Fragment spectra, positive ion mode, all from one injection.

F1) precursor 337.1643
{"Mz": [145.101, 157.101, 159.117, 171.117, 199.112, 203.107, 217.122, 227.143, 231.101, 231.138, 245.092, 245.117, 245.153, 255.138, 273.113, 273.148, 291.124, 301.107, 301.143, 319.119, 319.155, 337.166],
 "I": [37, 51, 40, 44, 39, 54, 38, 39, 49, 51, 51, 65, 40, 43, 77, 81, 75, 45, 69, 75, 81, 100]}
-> C18H25O6+; most likely C18H24O6 as [M+H]+. No structure assigned. (p = 0.88). tR 5.0 min.
Fragment ions: 157.101 C12H13+ loss of C6H12O6 | 159.117 C12H15+ loss of C6H10O6 | 171.117 C13H15+ loss of C5H10O6 | 199.112 C14H15O+ loss of C4H10O5 | 203.107 C13H15O2+ loss of C5H10O4 | 217.122 C14H17O2+ loss of C4H8O4 | 227.143 C16H19O+ loss of C2H6O5 | 231.101 C14H15O3+ loss of C4H10O3 | 231.138 C15H19O2+ loss of C3H6O4 | 245.117 C15H17O3+ loss of C3H8O3 | 245.153 C16H21O2+ loss of C2H4O4 | 255.138 C17H19O2+ loss of CH6O4 | 273.113 C16H17O4+ loss of C2H8O2 | 273.148 C17H21O3+ loss of CH2O2 + H2O | 291.124 C16H19O5+ loss of C2H6O | 301.143 C18H21O4+ loss of 2 H2O | 319.155 C18H23O5+ loss of H2O | 337.166 precursor

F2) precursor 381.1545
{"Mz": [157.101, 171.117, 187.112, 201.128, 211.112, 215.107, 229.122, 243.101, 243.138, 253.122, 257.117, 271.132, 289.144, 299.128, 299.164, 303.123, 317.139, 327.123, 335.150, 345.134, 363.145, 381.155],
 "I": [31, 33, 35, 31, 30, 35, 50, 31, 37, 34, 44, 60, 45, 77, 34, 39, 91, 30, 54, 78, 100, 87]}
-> C19H25O8+; most likely C19H24O8 as [M+H]+. No structure assigned. (p = 0.96). tR 4.8 min.
Fragment ions: 157.101 C12H13+ | 171.117 C13H15+ | 187.112 C13H15O+ loss of C6H10O7 | 201.128 C14H17O+ loss of C5H8O7 | 211.112 C15H15O+ loss of C4H10O7 | 215.107 C14H15O2+ loss of C5H10O6 | 229.122 C15H17O2+ loss of C4H8O6 | 243.101 C15H15O3+ loss of C4H10O5 | 243.138 C16H19O2+ loss of C3H6O6 | 253.122 C17H17O2+ loss of C2H8O6 | 257.117 C16H17O3+ loss of C3H8O5 | 271.132 C17H19O3+ loss of C2H6O5 | 289.144 C17H21O4+ loss of C2H4O4 | 299.128 C18H19O4+ loss of CH6O4 | 303.123 C17H19O5+ loss of C2H6O3 | 317.139 C18H21O5+ loss of CH2O2 + H2O | 327.123 C19H19O5+ loss of 3 H2O | 335.150 C18H23O6+ loss of CH2O2 | 345.134 C19H21O6+ loss of 2 H2O | 363.145 C19H23O7+ loss of H2O | 381.155 precursor

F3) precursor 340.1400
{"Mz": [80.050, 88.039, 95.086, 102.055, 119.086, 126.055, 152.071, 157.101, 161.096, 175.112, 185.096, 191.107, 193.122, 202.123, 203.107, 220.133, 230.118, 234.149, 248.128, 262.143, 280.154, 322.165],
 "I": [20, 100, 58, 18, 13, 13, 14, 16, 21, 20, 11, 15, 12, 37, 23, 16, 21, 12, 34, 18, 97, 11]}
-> The ion is C16H22NO7+. (p = 0.99). tR 4.6 min.
Fragment ions: 80.050 C5H6N+ | 88.039 C3H6NO2+ | 95.086 C7H11+ | 102.055 C4H8NO2+ | 119.086 C9H11+ | 126.055 C6H8NO2+ | 152.071 C8H10NO2+ loss of C8H12O5 | 157.101 C12H13+ loss of C4H9NO7 | 161.096 C11H13O+ loss of C5H9NO6 | 175.112 C12H15O+ loss of C4H7NO6 | 185.096 C13H13O+ loss of C3H9NO6 | 191.107 C12H15O2+ loss of C4H7NO5 | 193.122 C12H17O2+ loss of C4H5NO5 | 202.123 C13H16NO+ loss of C3H6O6 | 203.107 C13H15O2+ loss of C3H7NO5 | 220.133 C13H18NO2+ loss of C3H4O5 | 230.118 C14H16NO2+ loss of C2H6O5 | 234.149 C14H20NO2+ loss of C2H2O5 | 248.128 C14H18NO3+ loss of C2H4O4 | 262.143 C15H20NO3+ loss of CH2O4

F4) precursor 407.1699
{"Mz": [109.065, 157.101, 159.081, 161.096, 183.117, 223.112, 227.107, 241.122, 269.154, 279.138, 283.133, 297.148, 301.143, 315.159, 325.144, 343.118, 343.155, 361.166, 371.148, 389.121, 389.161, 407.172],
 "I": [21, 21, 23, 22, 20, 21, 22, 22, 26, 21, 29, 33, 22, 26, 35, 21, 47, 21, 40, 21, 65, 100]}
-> C21H27O8+; most likely C21H26O8 as [M+H]+. No structure assigned. (p = 0.86). tR 5.0 min.
Fragment ions: 109.065 C7H9O+ | 157.101 C12H13+ | 159.081 C11H11O+ | 161.096 C11H13O+ | 183.117 C14H15+ | 223.112 C16H15O+ loss of C5H12O7 | 227.107 C15H15O2+ loss of C6H12O6 | 241.122 C16H17O2+ loss of C5H10O6 | 269.154 C18H21O2+ loss of C3H6O6 | 279.138 C19H19O2+ loss of C2H8O6 | 283.133 C18H19O3+ loss of C3H8O5 | 297.148 C19H21O3+ loss of C2H6O5 | 301.143 C18H21O4+ loss of C3H6O4 | 315.159 C19H23O4+ loss of C2H4O4 | 325.144 C20H21O4+ loss of CH6O4 | 343.118 C19H19O6+ loss of C2H8O2 | 343.155 C20H23O5+ loss of CH2O2 + H2O | 361.166 C20H25O6+ loss of CH2O2 | 371.148 C21H23O6+ loss of 2 H2O | 389.161 C21H25O7+ loss of H2O | 407.172 precursor

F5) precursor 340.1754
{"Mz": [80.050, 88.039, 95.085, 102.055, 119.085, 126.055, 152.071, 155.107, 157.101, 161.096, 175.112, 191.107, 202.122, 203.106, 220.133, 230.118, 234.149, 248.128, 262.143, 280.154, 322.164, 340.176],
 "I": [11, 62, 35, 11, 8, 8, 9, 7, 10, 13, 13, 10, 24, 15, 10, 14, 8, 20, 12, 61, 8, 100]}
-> C17H26NO6+; most likely C17H25NO6 as [M+H]+. No structure assigned. Likely class: Carboxylic acids and derivatives. (p = 0.77). tR 4.6 min.
Fragment ions: 80.050 C5H6N+ | 88.039 C3H6NO2+ | 95.085 C7H11+ | 102.055 C4H8NO2+ | 119.085 C9H11+ | 126.055 C6H8NO2+ | 152.071 C8H10NO2+ loss of C9H16O4 | 155.107 C9H15O2+ loss of C8H11NO4 | 157.101 C12H13+ loss of C5H13NO6 | 161.096 C11H13O+ loss of C6H13NO5 | 175.112 C12H15O+ loss of C5H11NO5 | 191.107 C12H15O2+ loss of C5H11NO4 | 202.122 C13H16NO+ loss of C4H10O5 | 203.106 C13H15O2+ loss of C4H11NO4 | 220.133 C13H18NO2+ loss of C4H8O4 | 230.118 C14H16NO2+ loss of C3H10O4 | 234.149 C14H20NO2+ loss of C3H6O4 | 248.128 C14H18NO3+ loss of C3H8O3 | 262.143 C15H20NO3+ loss of C2H6O3 | 280.154 C15H22NO4+ loss of C2H4O2 | 322.164 C17H24NO5+ loss of H2O | 340.176 precursor

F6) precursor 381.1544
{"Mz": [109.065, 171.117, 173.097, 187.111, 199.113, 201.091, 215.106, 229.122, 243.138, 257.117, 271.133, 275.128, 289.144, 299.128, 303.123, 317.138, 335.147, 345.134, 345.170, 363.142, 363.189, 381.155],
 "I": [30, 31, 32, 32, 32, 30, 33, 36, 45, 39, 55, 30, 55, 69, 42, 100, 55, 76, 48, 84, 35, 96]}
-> C19H25O8+; most likely C19H24O8 as [M+H]+. No structure assigned. (p = 0.96). tR 5.0 min.
Fragment ions: 109.065 C7H9O+ | 171.117 C13H15+ | 173.097 C12H13O+ | 187.111 C13H15O+ loss of C6H10O7 | 199.113 C14H15O+ loss of C5H10O7 | 201.091 C13H13O2+ loss of C6H12O6 | 215.106 C14H15O2+ loss of C5H10O6 | 229.122 C15H17O2+ loss of C4H8O6 | 243.138 C16H19O2+ loss of C3H6O6 | 257.117 C16H17O3+ loss of C3H8O5 | 271.133 C17H19O3+ loss of C2H6O5 | 275.128 C16H19O4+ loss of C3H6O4 | 289.144 C17H21O4+ loss of C2H4O4 | 299.128 C18H19O4+ loss of CH6O4 | 303.123 C17H19O5+ loss of C2H6O3 | 317.138 C18H21O5+ loss of CH2O2 + H2O | 335.147 C18H23O6+ loss of CH2O2 | 345.134 C19H21O6+ loss of 2 H2O | 381.155 precursor

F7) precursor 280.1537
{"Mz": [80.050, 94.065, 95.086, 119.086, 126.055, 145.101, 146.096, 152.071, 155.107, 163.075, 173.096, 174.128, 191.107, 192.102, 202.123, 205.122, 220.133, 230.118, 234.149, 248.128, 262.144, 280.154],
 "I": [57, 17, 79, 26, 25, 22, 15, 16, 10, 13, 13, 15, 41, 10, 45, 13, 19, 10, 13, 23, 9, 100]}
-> The ion is C15H22NO4+. Possibly formed in the source. (p = 1.00). tR 4.7 min.
Fragment ions: 80.050 C5H6N+ | 94.065 C6H8N+ loss of C9H14O4 | 95.086 C7H11+ loss of C8H11NO4 | 119.086 C9H11+ loss of C6H11NO4 | 126.055 C6H8NO2+ loss of C9H14O2 | 146.096 C10H12N+ loss of C5H10O4 | 152.071 C8H10NO2+ loss of C7H12O2 | 155.107 C9H15O2+ loss of C6H7NO2 | 163.075 C10H11O2+ loss of C5H11NO2 | 173.096 C12H13O+ loss of C3H9NO3 | 174.128 C12H16N+ loss of C3H6O4 | 191.107 C12H15O2+ loss of C3H7NO2 | 192.102 C11H14NO2+ loss of C4H8O2 | 202.123 C13H16NO+ loss of C2H6O3 | 205.122 C13H17O2+ loss of C2H5NO2 | 220.133 C13H18NO2+ loss of C2H4O2 | 230.118 C14H16NO2+ loss of CH6O2 | 234.149 C14H20NO2+ loss of CH2O2 | 248.128 C14H18NO3+ loss of CH4O | 262.144 C15H20NO3+ loss of H2O | 280.154 precursor

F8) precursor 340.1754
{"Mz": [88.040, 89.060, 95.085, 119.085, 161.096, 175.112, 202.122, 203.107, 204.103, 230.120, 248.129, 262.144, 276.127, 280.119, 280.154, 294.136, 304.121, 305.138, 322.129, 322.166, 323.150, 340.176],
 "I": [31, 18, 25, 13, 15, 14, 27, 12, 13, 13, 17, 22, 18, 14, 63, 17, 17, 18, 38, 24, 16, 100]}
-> The ion is C17H26NO6+. (p = 1.00). tR 4.8 min.
Fragment ions: 88.040 C3H6NO2+ | 89.060 C4H9O2+ | 95.085 C7H11+ | 119.085 C9H11+ | 161.096 C11H13O+ loss of C6H13NO5 | 175.112 C12H15O+ loss of C5H11NO5 | 202.122 C13H16NO+ loss of C4H10O5 | 203.107 C13H15O2+ loss of C4H11NO4 | 262.144 C15H20NO3+ loss of C2H6O3 | 280.119 C14H18NO5+ loss of C3H8O | 280.154 C15H22NO4+ loss of C2H4O2 | 305.138 C17H21O5+ loss of H2O + NH3 | 322.166 C17H24NO5+ loss of H2O | 323.150 C17H23O6+ loss of NH3 | 340.176 precursor

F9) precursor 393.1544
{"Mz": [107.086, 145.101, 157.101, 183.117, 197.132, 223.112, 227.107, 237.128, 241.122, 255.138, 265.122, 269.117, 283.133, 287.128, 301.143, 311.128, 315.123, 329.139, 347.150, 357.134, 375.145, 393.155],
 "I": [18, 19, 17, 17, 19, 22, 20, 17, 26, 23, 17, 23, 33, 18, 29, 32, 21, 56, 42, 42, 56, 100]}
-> The ion is C20H25O8+. (p = 1.00). tR 4.8 min.
Fragment ions: 107.086 C8H11+ | 157.101 C12H13+ | 183.117 C14H15+ | 197.132 C15H17+ loss of C5H8O8 | 223.112 C16H15O+ loss of C4H10O7 | 227.107 C15H15O2+ loss of C5H10O6 | 237.128 C17H17O+ loss of C3H8O7 | 241.122 C16H17O2+ loss of C4H8O6 | 255.138 C17H19O2+ loss of C3H6O6 | 265.122 C18H17O2+ loss of C2H8O6 | 269.117 C17H17O3+ loss of C3H8O5 | 283.133 C18H19O3+ loss of C2H6O5 | 287.128 C17H19O4+ loss of C3H6O4 | 301.143 C18H21O4+ loss of C2H4O4 | 311.128 C19H19O4+ loss of CH6O4 | 315.123 C18H19O5+ loss of C2H6O3 | 329.139 C19H21O5+ loss of CH2O2 + H2O | 347.150 C19H23O6+ loss of CH2O2 | 357.134 C20H21O6+ loss of 2 H2O | 375.145 C20H23O7+ loss of H2O | 393.155 precursor

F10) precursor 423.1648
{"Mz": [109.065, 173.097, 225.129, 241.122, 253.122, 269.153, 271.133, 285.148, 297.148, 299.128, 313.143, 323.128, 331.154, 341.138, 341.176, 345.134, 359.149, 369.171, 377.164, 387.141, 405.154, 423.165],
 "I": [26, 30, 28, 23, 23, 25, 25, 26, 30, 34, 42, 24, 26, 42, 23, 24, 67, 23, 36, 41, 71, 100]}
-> C21H27O9+; most likely C21H26O9 as [M+H]+. No structure assigned. (p = 0.90). tR 5.0 min.
Fragment ions: 109.065 C7H9O+ | 173.097 C12H13O+ | 225.129 C16H17O+ loss of C5H10O8 | 241.122 C16H17O2+ loss of C5H10O7 | 253.122 C17H17O2+ loss of C4H10O7 | 269.153 C18H21O2+ loss of C3H6O7 | 271.133 C17H19O3+ loss of C4H8O6 | 285.148 C18H21O3+ loss of C3H6O6 | 297.148 C19H21O3+ loss of C2H6O6 | 299.128 C18H19O4+ loss of C3H8O5 | 313.143 C19H21O4+ loss of C2H6O5 | 323.128 C20H19O4+ loss of CH8O5 | 331.154 C19H23O5+ loss of C2H4O4 | 341.138 C20H21O5+ loss of CH6O4 | 345.134 C19H21O6+ loss of C2H6O3 | 359.149 C20H23O6+ loss of CH2O2 + H2O | 405.154 C21H25O8+ loss of H2O | 423.165 precursor

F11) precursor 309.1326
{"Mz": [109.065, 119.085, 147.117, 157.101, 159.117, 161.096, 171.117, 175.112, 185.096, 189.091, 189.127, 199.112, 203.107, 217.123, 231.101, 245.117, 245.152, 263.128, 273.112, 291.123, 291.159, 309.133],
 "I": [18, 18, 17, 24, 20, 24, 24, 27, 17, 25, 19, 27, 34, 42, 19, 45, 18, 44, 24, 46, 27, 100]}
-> C16H21O6+; most likely C16H20O6 as [M+H]+. No structure assigned. (p = 0.94). tR 5.0 min.
Fragment ions: 109.065 C7H9O+ | 119.085 C9H11+ loss of C7H10O6 | 147.117 C11H15+ loss of C5H6O6 | 157.101 C12H13+ loss of C4H8O6 | 159.117 C12H15+ loss of C4H6O6 | 161.096 C11H13O+ loss of C5H8O5 | 171.117 C13H15+ loss of C3H6O6 | 175.112 C12H15O+ loss of C4H6O5 | 185.096 C13H13O+ loss of C3H8O5 | 189.091 C12H13O2+ loss of C4H8O4 | 189.127 C13H17O+ loss of C3H4O5 | 199.112 C14H15O+ loss of C2H6O5 | 203.107 C13H15O2+ loss of C3H6O4 | 217.123 C14H17O2+ loss of C2H4O4 | 231.101 C14H15O3+ loss of C2H6O3 | 245.117 C15H17O3+ loss of CH2O2 + H2O | 263.128 C15H19O4+ loss of CH2O2 | 273.112 C16H17O4+ loss of 2 H2O | 291.123 C16H19O5+ loss of H2O | 309.133 precursor

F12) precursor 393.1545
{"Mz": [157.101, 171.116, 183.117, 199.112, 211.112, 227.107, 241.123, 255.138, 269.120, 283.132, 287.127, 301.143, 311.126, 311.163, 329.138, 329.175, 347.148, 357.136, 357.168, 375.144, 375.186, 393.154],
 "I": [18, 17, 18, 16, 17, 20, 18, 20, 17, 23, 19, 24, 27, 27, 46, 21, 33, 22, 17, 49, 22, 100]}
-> The ion is C20H25O8+. (p = 1.00). tR 5.1 min.
Fragment ions: 157.101 C12H13+ | 171.116 C13H15+ | 183.117 C14H15+ | 199.112 C14H15O+ loss of C6H10O7 | 211.112 C15H15O+ loss of C5H10O7 | 227.107 C15H15O2+ loss of C5H10O6 | 241.123 C16H17O2+ loss of C4H8O6 | 255.138 C17H19O2+ loss of C3H6O6 | 283.132 C18H19O3+ loss of C2H6O5 | 287.127 C17H19O4+ loss of C3H6O4 | 301.143 C18H21O4+ loss of C2H4O4 | 329.138 C19H21O5+ loss of CH2O2 + H2O | 347.148 C19H23O6+ loss of CH2O2 | 375.144 C20H23O7+ loss of H2O | 393.154 precursor

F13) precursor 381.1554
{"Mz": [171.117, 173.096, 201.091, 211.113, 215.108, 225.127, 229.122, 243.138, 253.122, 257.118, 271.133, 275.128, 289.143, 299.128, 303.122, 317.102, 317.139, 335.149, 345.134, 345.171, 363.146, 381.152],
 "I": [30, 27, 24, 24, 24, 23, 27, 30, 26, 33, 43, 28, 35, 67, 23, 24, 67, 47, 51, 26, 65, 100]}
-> C19H25O8+; most likely C19H24O8 as [M+H]+. No structure assigned. (p = 0.95). tR 4.7 min.
Fragment ions: 171.117 C13H15+ | 173.096 C12H13O+ | 201.091 C13H13O2+ loss of C6H12O6 | 211.113 C15H15O+ loss of C4H10O7 | 215.108 C14H15O2+ loss of C5H10O6 | 225.127 C16H17O+ loss of C3H8O7 | 229.122 C15H17O2+ loss of C4H8O6 | 243.138 C16H19O2+ loss of C3H6O6 | 253.122 C17H17O2+ loss of C2H8O6 | 257.118 C16H17O3+ loss of C3H8O5 | 271.133 C17H19O3+ loss of C2H6O5 | 275.128 C16H19O4+ loss of C3H6O4 | 289.143 C17H21O4+ loss of C2H4O4 | 299.128 C18H19O4+ loss of CH6O4 | 303.122 C17H19O5+ loss of C2H6O3 | 317.102 C17H17O6+ loss of C2H8O2 | 317.139 C18H21O5+ loss of CH2O2 + H2O | 335.149 C18H23O6+ loss of CH2O2 | 345.134 C19H21O6+ loss of 2 H2O | 381.152 precursor

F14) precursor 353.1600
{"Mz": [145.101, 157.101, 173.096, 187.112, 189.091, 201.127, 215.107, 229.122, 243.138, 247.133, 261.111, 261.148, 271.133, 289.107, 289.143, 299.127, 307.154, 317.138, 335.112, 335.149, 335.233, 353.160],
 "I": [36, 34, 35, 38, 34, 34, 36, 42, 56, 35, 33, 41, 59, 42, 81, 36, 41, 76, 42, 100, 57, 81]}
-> C18H25O7+; most likely C18H24O7 as [M+H]+. No structure assigned. (p = 0.91). tR 5.0 min.
Fragment ions: 157.101 C12H13+ loss of C6H12O7 | 173.096 C12H13O+ loss of C6H12O6 | 187.112 C13H15O+ loss of C5H10O6 | 189.091 C12H13O2+ loss of C6H12O5 | 201.127 C14H17O+ loss of C4H8O6 | 215.107 C14H15O2+ loss of C4H10O5 | 229.122 C15H17O2+ loss of C3H8O5 | 243.138 C16H19O2+ loss of C2H6O5 | 247.133 C15H19O3+ loss of C3H6O4 | 261.111 C15H17O4+ loss of C3H8O3 | 261.148 C16H21O3+ loss of C2H4O4 | 271.133 C17H19O3+ loss of CH6O4 | 289.107 C16H17O5+ loss of C2H8O2 | 289.143 C17H21O4+ loss of CH2O2 + H2O | 299.127 C18H19O4+ loss of 3 H2O | 307.154 C17H23O5+ loss of CH2O2 | 317.138 C18H21O5+ loss of 2 H2O | 335.149 C18H23O6+ loss of H2O | 353.160 precursor

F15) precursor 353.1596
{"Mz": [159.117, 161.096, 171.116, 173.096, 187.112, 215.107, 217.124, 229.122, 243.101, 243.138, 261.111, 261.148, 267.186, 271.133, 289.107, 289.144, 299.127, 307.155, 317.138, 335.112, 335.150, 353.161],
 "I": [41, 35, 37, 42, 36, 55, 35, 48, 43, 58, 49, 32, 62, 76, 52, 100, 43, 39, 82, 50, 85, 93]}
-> C18H25O7+; most likely C18H24O7 as [M+H]+. No structure assigned. (p = 0.91). tR 4.8 min.
Fragment ions: 159.117 C12H15+ loss of C6H10O7 | 161.096 C11H13O+ loss of C7H12O6 | 171.116 C13H15+ loss of C5H10O7 | 173.096 C12H13O+ loss of C6H12O6 | 187.112 C13H15O+ loss of C5H10O6 | 215.107 C14H15O2+ loss of C4H10O5 | 229.122 C15H17O2+ loss of C3H8O5 | 243.101 C15H15O3+ loss of C3H10O4 | 243.138 C16H19O2+ loss of C2H6O5 | 261.111 C15H17O4+ loss of C3H8O3 | 261.148 C16H21O3+ loss of C2H4O4 | 271.133 C17H19O3+ loss of CH6O4 | 289.107 C16H17O5+ loss of C2H8O2 | 289.144 C17H21O4+ loss of CH2O2 + H2O | 299.127 C18H19O4+ loss of 3 H2O | 307.155 C17H23O5+ loss of CH2O2 | 317.138 C18H21O5+ loss of 2 H2O | 335.150 C18H23O6+ loss of H2O | 353.161 precursor
Possible structures for C18H24O7 [M+H]+ (probability): CC(O)C1OC(=O)CC2C1CC1OC(=O)C3(C)C(O)C4OC4C2(C)C13 (in silico) 0.09 | CC(O)C1OC(=O)CC2C3(C)C(O)CCC4(C)C(=O)OC(C43)C3OC132 (in silico) 0.03 | none of these 0.88

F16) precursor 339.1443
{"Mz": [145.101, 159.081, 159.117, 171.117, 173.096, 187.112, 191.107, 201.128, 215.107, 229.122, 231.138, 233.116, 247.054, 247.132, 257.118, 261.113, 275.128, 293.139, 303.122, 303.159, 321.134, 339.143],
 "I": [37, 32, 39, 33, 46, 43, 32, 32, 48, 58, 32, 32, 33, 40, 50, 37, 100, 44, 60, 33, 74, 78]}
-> C17H23O7+; most likely C17H22O7 as [M+H]+. No structure assigned. (p = 0.92). tR 4.8 min.
Fragment ions: 159.081 C11H11O+ loss of C6H12O6 | 159.117 C12H15+ loss of C5H8O7 | 171.117 C13H15+ loss of C4H8O7 | 173.096 C12H13O+ loss of C5H10O6 | 187.112 C13H15O+ loss of C4H8O6 | 191.107 C12H15O2+ loss of C5H8O5 | 201.128 C14H17O+ loss of C3H6O6 | 215.107 C14H15O2+ loss of C3H8O5 | 229.122 C15H17O2+ loss of C2H6O5 | 231.138 C15H19O2+ loss of C2H4O5 | 233.116 C14H17O3+ loss of C3H6O4 | 247.132 C15H19O3+ loss of C2H4O4 | 257.118 C16H17O3+ loss of CH6O4 | 261.113 C15H17O4+ loss of C2H6O3 | 275.128 C16H19O4+ loss of CH2O2 + H2O | 293.139 C16H21O5+ loss of CH2O2 | 303.122 C17H19O5+ loss of 2 H2O | 321.134 C17H21O6+ loss of H2O | 339.143 precursor

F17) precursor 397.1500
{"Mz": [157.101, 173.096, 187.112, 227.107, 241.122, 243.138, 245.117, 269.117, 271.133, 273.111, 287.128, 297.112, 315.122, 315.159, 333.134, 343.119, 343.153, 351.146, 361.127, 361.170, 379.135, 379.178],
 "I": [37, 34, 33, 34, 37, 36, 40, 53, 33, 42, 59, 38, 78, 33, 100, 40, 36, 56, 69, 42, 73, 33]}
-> C19H25O9+; most likely C19H24O9 as [M+H]+. No structure assigned. (p = 0.94). tR 4.7 min.
Fragment ions: 157.101 C12H13+ | 173.096 C12H13O+ | 187.112 C13H15O+ | 227.107 C15H15O2+ loss of C4H10O7 | 241.122 C16H17O2+ loss of C3H8O7 | 243.138 C16H19O2+ loss of C3H6O7 | 245.117 C15H17O3+ loss of C4H8O6 | 269.117 C17H17O3+ loss of C2H8O6 | 271.133 C17H19O3+ loss of C2H6O6 | 273.111 C16H17O4+ loss of C3H8O5 | 287.128 C17H19O4+ loss of C2H6O5 | 297.112 C18H17O4+ loss of CH8O5 | 315.122 C18H19O5+ loss of CH6O4 | 333.134 C18H21O6+ loss of CH2O2 + H2O | 343.119 C19H19O6+ loss of 3 H2O | 351.146 C18H23O7+ loss of CH2O2 | 361.127 C19H21O7+ loss of 2 H2O

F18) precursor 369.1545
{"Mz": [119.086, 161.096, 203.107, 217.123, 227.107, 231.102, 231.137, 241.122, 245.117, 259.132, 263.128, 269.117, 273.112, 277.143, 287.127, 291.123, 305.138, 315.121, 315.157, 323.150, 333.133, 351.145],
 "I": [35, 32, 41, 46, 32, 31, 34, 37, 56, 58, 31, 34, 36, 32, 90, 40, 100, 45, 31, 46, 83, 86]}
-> C18H25O8+; most likely C18H24O8 as [M+H]+. No structure assigned. (p = 0.97). tR 5.1 min.
Fragment ions: 119.086 C9H11+ | 161.096 C11H13O+ | 203.107 C13H15O2+ loss of C5H10O6 | 217.123 C14H17O2+ loss of C4H8O6 | 227.107 C15H15O2+ loss of C3H10O6 | 231.102 C14H15O3+ loss of C4H10O5 | 241.122 C16H17O2+ loss of C2H8O6 | 245.117 C15H17O3+ loss of C3H8O5 | 259.132 C16H19O3+ loss of C2H6O5 | 263.128 C15H19O4+ loss of C3H6O4 | 269.117 C17H17O3+ loss of CH8O5 | 273.112 C16H17O4+ loss of C2H8O4 | 277.143 C16H21O4+ loss of C2H4O4 | 287.127 C17H19O4+ loss of CH6O4 | 291.123 C16H19O5+ loss of C2H6O3 | 305.138 C17H21O5+ loss of CH2O2 + H2O | 315.121 C18H19O5+ loss of 3 H2O | 323.150 C17H23O6+ loss of CH2O2 | 333.133 C18H21O6+ loss of 2 H2O | 351.145 C18H23O7+ loss of H2O

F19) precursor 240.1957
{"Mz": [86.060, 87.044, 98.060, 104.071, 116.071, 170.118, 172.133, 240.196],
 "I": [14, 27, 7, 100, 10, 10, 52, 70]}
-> C14H26NO2+; most likely C14H25NO2 as [M+H]+. No structure assigned. (p = 0.93). tR 4.8 min.
Fragment ions: 86.060 C4H8NO+ loss of C10H18O | 87.044 C4H7O2+ loss of C10H19N | 98.060 C5H8NO+ loss of C9H18O | 104.071 C4H10NO2+ loss of C10H16 | 116.071 C5H10NO2+ loss of C9H16 | 170.118 C9H16NO2+ loss of C5H10 | 172.133 C9H18NO2+ loss of C5H8 | 240.196 precursor
Possible structures for C14H25NO2 [M+H]+ (probability): CC(C)=CCN(CC=C(C)C)CCCC(=O)O (in silico) 0.11 | none of these 0.89

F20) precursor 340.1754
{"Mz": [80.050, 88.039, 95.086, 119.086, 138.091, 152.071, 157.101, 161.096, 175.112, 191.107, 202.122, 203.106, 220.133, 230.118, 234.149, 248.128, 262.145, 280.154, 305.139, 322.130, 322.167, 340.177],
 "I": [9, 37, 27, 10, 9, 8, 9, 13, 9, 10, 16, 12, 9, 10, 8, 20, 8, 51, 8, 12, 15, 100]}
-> C17H26NO6+; most likely C17H25NO6 as [M+H]+. No structure assigned. (p = 0.88). tR 4.7 min.
Fragment ions: 80.050 C5H6N+ | 88.039 C3H6NO2+ | 95.086 C7H11+ | 119.086 C9H11+ | 138.091 C8H12NO+ | 152.071 C8H10NO2+ loss of C9H16O4 | 157.101 C12H13+ loss of C5H13NO6 | 161.096 C11H13O+ loss of C6H13NO5 | 175.112 C12H15O+ loss of C5H11NO5 | 191.107 C12H15O2+ loss of C5H11NO4 | 202.122 C13H16NO+ loss of C4H10O5 | 203.106 C13H15O2+ loss of C4H11NO4 | 220.133 C13H18NO2+ loss of C4H8O4 | 230.118 C14H16NO2+ loss of C3H10O4 | 234.149 C14H20NO2+ loss of C3H6O4 | 248.128 C14H18NO3+ loss of C3H8O3 | 262.145 C15H20NO3+ loss of C2H6O3 | 280.154 C15H22NO4+ loss of C2H4O2 | 305.139 C17H21O5+ loss of H2O + NH3 | 340.177 precursor

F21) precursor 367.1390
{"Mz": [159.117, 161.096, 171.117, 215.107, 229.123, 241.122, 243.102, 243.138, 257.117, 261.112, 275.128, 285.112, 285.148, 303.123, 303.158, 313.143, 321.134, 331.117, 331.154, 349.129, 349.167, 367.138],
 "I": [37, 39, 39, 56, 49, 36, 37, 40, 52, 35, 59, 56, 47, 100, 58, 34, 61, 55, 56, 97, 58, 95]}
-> The ion is C18H23O8+. (p = 0.99). tR 4.8 min.
Fragment ions: 159.117 C12H15+ | 161.096 C11H13O+ | 171.117 C13H15+ loss of C5H8O8 | 215.107 C14H15O2+ loss of C4H8O6 | 229.123 C15H17O2+ loss of C3H6O6 | 241.122 C16H17O2+ loss of C2H6O6 | 243.102 C15H15O3+ loss of C3H8O5 | 243.138 C16H19O2+ loss of C2H4O6 | 257.117 C16H17O3+ loss of C2H6O5 | 261.112 C15H17O4+ loss of C3H6O4 | 275.128 C16H19O4+ loss of C2H4O4 | 285.112 C17H17O4+ loss of CH6O4 | 303.123 C17H19O5+ loss of CH2O2 + H2O | 321.134 C17H21O6+ loss of CH2O2 | 331.117 C18H19O6+ loss of 2 H2O | 349.129 C18H21O7+ loss of H2O | 367.138 precursor

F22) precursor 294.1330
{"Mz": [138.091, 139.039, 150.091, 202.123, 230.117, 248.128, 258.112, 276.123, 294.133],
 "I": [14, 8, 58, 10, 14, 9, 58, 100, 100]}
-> C15H20NO5+; most likely C15H19NO5 as [M+H]+. No structure assigned. (p = 0.84). tR 4.9 min.
Fragment ions: 138.091 C8H12NO+ loss of C7H8O4 | 139.039 C7H7O3+ loss of C8H13NO2 | 150.091 C9H12NO+ loss of C6H8O4 | 202.123 C13H16NO+ loss of C2H4O4 | 230.117 C14H16NO2+ loss of CH2O2 + H2O | 248.128 C14H18NO3+ loss of CH2O2 | 258.112 C15H16NO3+ loss of 2 H2O | 276.123 C15H18NO4+ loss of H2O | 294.133 precursor

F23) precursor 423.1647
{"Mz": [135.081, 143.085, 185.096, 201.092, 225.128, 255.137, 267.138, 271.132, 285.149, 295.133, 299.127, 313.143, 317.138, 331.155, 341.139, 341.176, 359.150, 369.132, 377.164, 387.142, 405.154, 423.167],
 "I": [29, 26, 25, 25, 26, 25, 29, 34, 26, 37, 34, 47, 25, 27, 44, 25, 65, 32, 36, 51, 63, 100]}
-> C21H27O9+; most likely C21H26O9 as [M+H]+. No structure assigned. Likely class: Prenol lipids. (p = 0.93). tR 4.8 min.
Fragment ions: 135.081 C9H11O+ | 143.085 C11H11+ | 185.096 C13H13O+ | 201.092 C13H13O2+ | 225.128 C16H17O+ loss of C5H10O8 | 255.137 C17H19O2+ loss of C4H8O7 | 267.138 C18H19O2+ loss of C3H8O7 | 271.132 C17H19O3+ loss of C4H8O6 | 285.149 C18H21O3+ loss of C3H6O6 | 295.133 C19H19O3+ loss of C2H8O6 | 299.127 C18H19O4+ loss of C3H8O5 | 313.143 C19H21O4+ loss of C2H6O5 | 317.138 C18H21O5+ loss of C3H6O4 | 331.155 C19H23O5+ loss of C2H4O4 | 341.139 C20H21O5+ loss of CH6O4 | 359.150 C20H23O6+ loss of CH2O2 + H2O | 369.132 C21H21O6+ loss of 3 H2O | 405.154 C21H25O8+ loss of H2O | 423.167 precursor

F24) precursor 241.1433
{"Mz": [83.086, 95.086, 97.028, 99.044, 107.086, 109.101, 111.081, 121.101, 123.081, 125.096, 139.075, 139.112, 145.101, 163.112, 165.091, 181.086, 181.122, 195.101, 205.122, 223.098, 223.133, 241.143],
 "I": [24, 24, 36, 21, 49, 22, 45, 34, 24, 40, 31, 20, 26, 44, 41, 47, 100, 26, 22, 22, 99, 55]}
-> C13H21O4+; most likely C13H20O4 as [M+H]+. No structure assigned. (p = 0.95). tR 5.0 min.
Fragment ions: 83.086 C6H11+ loss of C7H10O4 | 95.086 C7H11+ loss of C6H10O4 | 97.028 C5H5O2+ loss of C8H16O2 | 99.044 C5H7O2+ loss of C8H14O2 | 107.086 C8H11+ loss of C5H10O4 | 109.101 C8H13+ loss of C5H8O4 | 111.081 C7H11O+ loss of C6H10O3 | 121.101 C9H13+ loss of C4H8O4 | 123.081 C8H11O+ loss of C5H10O3 | 125.096 C8H13O+ loss of C5H8O3 | 139.075 C8H11O2+ loss of C5H10O2 | 139.112 C9H15O+ loss of C4H6O3 | 163.112 C11H15O+ loss of C2H6O3 | 165.091 C10H13O2+ loss of C3H8O2 | 181.086 C10H13O3+ loss of C3H8O | 181.122 C11H17O2+ loss of C2H4O2 | 195.101 C11H15O3+ loss of C2H6O | 205.122 C13H17O2+ loss of 2 H2O | 223.133 C13H19O3+ loss of H2O | 241.143 precursor

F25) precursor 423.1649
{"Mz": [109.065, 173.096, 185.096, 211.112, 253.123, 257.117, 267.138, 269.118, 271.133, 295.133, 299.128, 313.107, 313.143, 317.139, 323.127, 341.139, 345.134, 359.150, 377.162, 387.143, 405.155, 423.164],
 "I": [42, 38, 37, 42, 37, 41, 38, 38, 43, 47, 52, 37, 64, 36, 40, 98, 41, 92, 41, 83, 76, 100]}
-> C21H27O9+; most likely C21H26O9 as [M+H]+. No structure assigned. Likely class: Prenol lipids. (p = 0.92). tR 4.9 min.
Fragment ions: 109.065 C7H9O+ | 173.096 C12H13O+ | 185.096 C13H13O+ | 211.112 C15H15O+ | 253.123 C17H17O2+ loss of C4H10O7 | 257.117 C16H17O3+ loss of C5H10O6 | 267.138 C18H19O2+ loss of C3H8O7 | 269.118 C17H17O3+ loss of C4H10O6 | 271.133 C17H19O3+ loss of C4H8O6 | 295.133 C19H19O3+ loss of C2H8O6 | 299.128 C18H19O4+ loss of C3H8O5 | 313.107 C18H17O5+ loss of C3H10O4 | 313.143 C19H21O4+ loss of C2H6O5 | 317.139 C18H21O5+ loss of C3H6O4 | 323.127 C20H19O4+ loss of CH8O5 | 341.139 C20H21O5+ loss of CH6O4 | 345.134 C19H21O6+ loss of C2H6O3 | 359.150 C20H23O6+ loss of CH2O2 + H2O | 387.143 C21H23O7+ loss of 2 H2O | 405.155 C21H25O8+ loss of H2O | 423.164 precursor

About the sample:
Source given for the study: environmental samples
MS platform: Q Exactive
Sample metadata: latitude and longitude as deposited: 34.85 N, 121.58 W; method: C18 reverse phase, positive ESI, Q Exactive; material: seawater dissolved organic matter; extract: PPL solid-phase extraction, methanol elution
Title: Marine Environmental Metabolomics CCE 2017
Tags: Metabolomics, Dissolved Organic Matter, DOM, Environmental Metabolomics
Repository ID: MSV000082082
